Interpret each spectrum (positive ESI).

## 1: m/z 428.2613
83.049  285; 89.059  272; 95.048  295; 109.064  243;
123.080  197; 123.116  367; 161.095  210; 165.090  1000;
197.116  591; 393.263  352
Ion formula C22H38NO7+; adduct and structure open. Confidence 1.00. RT = 490 s

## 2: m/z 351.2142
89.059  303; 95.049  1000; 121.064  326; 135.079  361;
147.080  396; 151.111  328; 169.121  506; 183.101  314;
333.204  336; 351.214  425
Assigned ions: 333.204 C20H29O4+, 169.121 C10H17O2+, 151.111 C10H15O+, 147.080 C10H11O+, 135.079 C9H11O+, 95.049 C6H7O+. Ion formula C20H31O5+; adduct and structure open. Confidence 1.00. RT = 490 s

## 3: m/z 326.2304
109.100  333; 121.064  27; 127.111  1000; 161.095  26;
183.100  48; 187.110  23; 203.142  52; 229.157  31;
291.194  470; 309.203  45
Fragments: 291.194 C18H27O3+, 183.100 C10H15O3+, 127.111 C8H15O+, 109.100 C8H13+. Ion formula C18H32NO4+; adduct and structure open. Confidence 1.00. RT = 488 s

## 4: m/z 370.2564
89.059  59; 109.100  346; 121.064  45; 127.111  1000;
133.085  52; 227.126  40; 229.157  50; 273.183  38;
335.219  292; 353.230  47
Ion formula C20H36NO5+; adduct and structure open. Confidence 1.00. RT = 494 s

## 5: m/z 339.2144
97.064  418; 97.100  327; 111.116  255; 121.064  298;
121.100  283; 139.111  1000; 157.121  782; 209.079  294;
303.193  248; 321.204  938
Ion formula C19H31O5+; adduct and structure open. Confidence 1.00. RT = 488 s

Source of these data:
Source given for the study: environmental samples
MS platform: Q Exactive
Preparation in this study: Seawater DOM extracted by PPL solid-phase extraction; aerosol samples collected on filters; LC-MS/MS on Q Exactive; 10 uL injection for DOM.
Study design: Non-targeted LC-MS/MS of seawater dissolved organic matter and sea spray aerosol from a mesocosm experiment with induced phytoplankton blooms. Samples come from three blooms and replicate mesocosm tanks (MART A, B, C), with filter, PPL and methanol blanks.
Setting: BEAST 2018 mesocosm experiment
Bloom: 3
Material: seawater dissolved organic matter
Extract: PPL solid-phase extraction
Study: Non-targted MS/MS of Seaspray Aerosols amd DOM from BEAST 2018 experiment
Keywords: DOM, Seaspray, Aerosol
